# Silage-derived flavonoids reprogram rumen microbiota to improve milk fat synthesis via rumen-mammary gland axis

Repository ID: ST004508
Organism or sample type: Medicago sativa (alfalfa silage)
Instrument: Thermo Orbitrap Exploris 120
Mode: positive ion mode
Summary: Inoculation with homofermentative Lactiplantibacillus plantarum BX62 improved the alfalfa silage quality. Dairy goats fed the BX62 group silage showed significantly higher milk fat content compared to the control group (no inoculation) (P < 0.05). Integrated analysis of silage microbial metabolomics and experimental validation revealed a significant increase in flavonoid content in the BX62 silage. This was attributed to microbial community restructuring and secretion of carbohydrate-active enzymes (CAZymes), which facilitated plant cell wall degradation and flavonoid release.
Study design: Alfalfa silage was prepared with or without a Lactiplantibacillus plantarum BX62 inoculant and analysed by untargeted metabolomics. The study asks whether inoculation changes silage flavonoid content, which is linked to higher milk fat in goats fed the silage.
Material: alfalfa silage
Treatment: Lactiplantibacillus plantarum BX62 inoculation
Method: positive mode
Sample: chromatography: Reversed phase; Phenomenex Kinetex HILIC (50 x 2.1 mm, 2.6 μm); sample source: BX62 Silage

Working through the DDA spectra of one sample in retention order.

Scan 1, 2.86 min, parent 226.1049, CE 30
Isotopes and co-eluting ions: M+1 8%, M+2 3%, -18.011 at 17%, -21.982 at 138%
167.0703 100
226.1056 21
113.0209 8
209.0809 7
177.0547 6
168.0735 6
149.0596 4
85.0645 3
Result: Likely formula C9H17NO4 ([M+Na]+, ion C9H17NNaO4+). Likely class: Carboxylic acids and derivatives. This ion alone may not settle the call. Confidence 0.92.

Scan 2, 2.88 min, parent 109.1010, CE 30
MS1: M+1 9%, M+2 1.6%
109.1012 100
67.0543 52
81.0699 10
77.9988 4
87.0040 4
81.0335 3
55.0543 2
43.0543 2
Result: Composition C8H13+; not identified further. Confidence 1.00.

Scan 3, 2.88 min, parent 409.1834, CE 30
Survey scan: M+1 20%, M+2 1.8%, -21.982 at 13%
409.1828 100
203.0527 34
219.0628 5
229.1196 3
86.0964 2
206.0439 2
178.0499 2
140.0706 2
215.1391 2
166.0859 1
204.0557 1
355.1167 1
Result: Main product ions: 229.1196 C13H18NaO2+, 219.0628 C10H12NaO4+, 203.0527 C6H12NaO6+. Likely formula C19H30O8 ([M+Na]+, ion C19H30NaO8+). Confidence 0.97.

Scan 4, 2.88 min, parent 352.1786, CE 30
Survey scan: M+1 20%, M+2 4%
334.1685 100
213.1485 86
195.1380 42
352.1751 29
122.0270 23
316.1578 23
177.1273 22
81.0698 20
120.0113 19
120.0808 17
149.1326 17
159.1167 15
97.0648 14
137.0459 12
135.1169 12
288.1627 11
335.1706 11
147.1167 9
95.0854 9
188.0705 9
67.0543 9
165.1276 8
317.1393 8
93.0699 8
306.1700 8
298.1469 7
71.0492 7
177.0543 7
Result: Main product ions: 334.1685 C15H28NO5S+, 316.1578 C15H26NO4S+, 213.1485 C12H21O3+, 195.1380 C12H19O2+, 177.1273 C12H17O+, 122.0270 C3H8NO2S+. Likely formula C15H29NO6S ([M+H]+, ion C15H30NO6S+). Likely class: Carboxylic acids and derivatives. Confidence 0.94.

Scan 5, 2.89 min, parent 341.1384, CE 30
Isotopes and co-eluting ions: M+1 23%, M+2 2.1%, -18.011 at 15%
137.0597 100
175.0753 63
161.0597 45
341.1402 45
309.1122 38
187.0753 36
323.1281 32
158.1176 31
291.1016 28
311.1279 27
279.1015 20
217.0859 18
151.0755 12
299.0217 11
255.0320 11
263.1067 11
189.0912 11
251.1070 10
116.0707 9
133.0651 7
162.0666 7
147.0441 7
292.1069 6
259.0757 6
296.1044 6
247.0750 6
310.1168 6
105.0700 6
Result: Assigned ions: 175.0753 C11H11O2+, 137.0597 C8H9O2+. Composition C20H21O5+; not identified further. Confidence 1.00.

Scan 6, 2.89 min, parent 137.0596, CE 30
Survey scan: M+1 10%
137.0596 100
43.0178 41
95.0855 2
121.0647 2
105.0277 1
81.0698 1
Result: Composition C8H9O2+; not identified further. Confidence 0.96.

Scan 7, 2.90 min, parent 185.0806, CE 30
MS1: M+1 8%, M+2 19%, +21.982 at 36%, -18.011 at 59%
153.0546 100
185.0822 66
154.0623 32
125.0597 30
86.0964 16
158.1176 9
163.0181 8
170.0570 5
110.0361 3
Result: Assigned ions: 153.0546 C8H9O3+, 125.0597 C7H9O2+. 3,4,5-Trimethoxyphenol, C9H12O4, [M+H]+, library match (level 2). SMILES O(C)c1cc(O)cc(OC)c1OC. Class: Phenols.

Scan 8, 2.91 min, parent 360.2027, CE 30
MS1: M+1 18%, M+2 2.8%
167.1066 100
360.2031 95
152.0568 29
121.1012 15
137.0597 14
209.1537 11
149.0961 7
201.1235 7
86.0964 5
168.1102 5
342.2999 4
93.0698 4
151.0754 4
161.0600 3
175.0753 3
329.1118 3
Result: Ion C18H26N5O3+; neutral C18H25N5O3, RDBE 9; structure open.

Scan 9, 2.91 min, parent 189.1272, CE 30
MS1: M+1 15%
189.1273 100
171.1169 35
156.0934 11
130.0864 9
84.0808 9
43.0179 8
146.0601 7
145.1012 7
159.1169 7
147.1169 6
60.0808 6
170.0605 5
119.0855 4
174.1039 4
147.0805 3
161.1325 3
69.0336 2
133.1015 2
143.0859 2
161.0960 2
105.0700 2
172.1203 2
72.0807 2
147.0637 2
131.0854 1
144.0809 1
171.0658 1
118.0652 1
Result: Level 4: C13H17O+.

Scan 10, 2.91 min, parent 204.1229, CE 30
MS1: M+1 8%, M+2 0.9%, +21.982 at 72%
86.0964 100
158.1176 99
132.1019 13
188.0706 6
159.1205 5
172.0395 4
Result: Fragment formulas: 158.1176 C8H16NO2+, 132.1019 C6H14NO2+, 86.0964 C5H12N+. Composition C9H18NO4+; not identified further. Likely class: Carboxylic acids and derivatives. Confidence 1.00.

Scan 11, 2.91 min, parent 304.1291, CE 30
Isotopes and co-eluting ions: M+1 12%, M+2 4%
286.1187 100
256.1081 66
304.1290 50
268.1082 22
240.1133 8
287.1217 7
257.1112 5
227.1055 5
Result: Ion formula probably C15H18N3O4+. Confidence 0.84.

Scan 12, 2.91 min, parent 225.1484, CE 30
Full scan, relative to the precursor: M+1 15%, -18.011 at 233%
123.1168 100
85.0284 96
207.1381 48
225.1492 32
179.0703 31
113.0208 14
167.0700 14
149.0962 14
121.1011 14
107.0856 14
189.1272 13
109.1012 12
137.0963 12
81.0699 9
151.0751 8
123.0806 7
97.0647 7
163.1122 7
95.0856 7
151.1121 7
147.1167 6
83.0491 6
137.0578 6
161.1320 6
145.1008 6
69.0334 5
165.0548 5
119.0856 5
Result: Fragments: 207.1381 C13H19O2+, 123.1168 C9H15+, 85.0284 C4H5O2+. Composition C13H21O3+; not identified further. Confidence 1.00.

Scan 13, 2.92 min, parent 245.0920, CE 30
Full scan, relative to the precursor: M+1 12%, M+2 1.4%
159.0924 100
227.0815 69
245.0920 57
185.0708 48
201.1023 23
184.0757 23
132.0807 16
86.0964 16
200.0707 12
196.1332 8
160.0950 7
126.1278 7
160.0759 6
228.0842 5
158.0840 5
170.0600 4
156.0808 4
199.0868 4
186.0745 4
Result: Main product ions: 227.0815 C13H11N2O2+, 185.0708 C11H9N2O+, 159.0924 C10H11N2+. Composition C13H13N2O3+; not identified further. May be an in-source fragment. Confidence 1.00.

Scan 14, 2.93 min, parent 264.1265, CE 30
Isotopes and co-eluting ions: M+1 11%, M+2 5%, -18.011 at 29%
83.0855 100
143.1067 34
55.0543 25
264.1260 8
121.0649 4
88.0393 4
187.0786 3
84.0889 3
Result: Composition C11H22NO4S+; not identified further. Likely class: Carboxylic acids and derivatives. Confidence 1.00.

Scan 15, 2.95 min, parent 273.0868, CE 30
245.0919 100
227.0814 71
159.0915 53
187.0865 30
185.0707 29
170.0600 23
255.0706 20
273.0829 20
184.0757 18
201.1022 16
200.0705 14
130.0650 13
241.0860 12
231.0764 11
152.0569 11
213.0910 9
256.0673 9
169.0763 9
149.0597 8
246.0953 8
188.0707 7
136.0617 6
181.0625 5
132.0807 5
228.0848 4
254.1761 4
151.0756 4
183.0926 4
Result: Composition C14H13N2O4+; not identified further. Likely class: Carboxylic acids and derivatives. Confidence 0.96.

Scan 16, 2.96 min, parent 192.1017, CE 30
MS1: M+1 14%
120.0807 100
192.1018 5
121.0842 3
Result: Composition C11H14NO2+; not identified further. May be an in-source fragment. Confidence 0.96.

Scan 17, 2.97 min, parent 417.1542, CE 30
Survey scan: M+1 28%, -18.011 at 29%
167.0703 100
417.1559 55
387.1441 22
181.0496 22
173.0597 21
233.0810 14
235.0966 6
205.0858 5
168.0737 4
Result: Composition C22H25O8+; not identified further. Likely class: Furanoid lignans. Confidence 0.99.
Candidates for C22H26O9 [M+H-H2O]+, with the chance of each: Ciwujiatone, COc1cc(C(=O)C2COC(c3cc(OC)c(O)c(OC)c3)C2CO)cc(OC)c1O 0.34; not listed 0.66

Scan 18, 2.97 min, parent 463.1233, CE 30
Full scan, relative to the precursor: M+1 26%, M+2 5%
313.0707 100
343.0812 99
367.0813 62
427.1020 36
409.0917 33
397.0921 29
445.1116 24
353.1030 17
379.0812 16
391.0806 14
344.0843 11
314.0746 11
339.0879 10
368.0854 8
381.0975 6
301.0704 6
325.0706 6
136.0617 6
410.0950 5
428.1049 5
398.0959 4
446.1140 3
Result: Composition C22H23O11+; not identified further. Likely class: Flavonoids. Confidence 1.00.

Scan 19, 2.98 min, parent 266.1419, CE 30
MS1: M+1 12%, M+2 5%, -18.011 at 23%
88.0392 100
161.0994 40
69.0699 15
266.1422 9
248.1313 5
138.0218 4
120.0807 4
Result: Assigned ions: 161.0994 C8H17OS+, 88.0392 C3H6NO2+, 69.0699 C5H9+. Likely formula C11H23NO4S ([M+H]+, ion C11H24NO4S+). Likely class: Carboxylic acids and derivatives. Confidence 0.98.

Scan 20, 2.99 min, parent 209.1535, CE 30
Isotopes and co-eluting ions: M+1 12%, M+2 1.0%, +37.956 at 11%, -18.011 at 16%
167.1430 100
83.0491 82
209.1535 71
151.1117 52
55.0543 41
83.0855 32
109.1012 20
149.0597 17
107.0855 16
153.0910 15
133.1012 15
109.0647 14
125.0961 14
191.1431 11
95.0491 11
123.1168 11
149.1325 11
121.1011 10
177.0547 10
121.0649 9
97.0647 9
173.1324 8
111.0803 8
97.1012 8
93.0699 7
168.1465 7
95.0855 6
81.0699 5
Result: Fragment formulas: 167.1430 C11H19O+, 83.0491 C5H7O+. Composition C13H21O2+; not identified further. Confidence 1.00.

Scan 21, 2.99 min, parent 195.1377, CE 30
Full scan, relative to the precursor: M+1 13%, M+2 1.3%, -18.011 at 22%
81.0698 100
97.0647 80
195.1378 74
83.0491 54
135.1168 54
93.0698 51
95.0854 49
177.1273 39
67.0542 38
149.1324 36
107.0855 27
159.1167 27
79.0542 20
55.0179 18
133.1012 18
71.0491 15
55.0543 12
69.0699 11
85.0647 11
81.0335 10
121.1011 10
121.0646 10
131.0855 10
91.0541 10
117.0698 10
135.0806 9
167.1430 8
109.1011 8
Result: Composition C12H19O2+; not identified further. Confidence 1.00.

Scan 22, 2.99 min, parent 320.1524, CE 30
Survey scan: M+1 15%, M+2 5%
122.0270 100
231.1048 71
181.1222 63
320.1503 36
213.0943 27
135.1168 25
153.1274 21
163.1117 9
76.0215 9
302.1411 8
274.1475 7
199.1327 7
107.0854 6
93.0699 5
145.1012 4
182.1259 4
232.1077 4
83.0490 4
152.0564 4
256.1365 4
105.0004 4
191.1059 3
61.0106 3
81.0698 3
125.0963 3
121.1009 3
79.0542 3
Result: Likely formula C14H25NO5S ([M+H]+, ion C14H26NO5S+). Likely class: Carboxylic acids and derivatives. Confidence 0.99.
Candidates for C14H25NO5S [M+H]+, with the chance of each: NC(CSC(CC=O)CCCCCCCC(=O)O)C(=O)O (in silico) 0.08; NC(CSCCC(=O)CCCCCCCC(=O)O)C(=O)O (in silico) 0.05; not listed 0.87
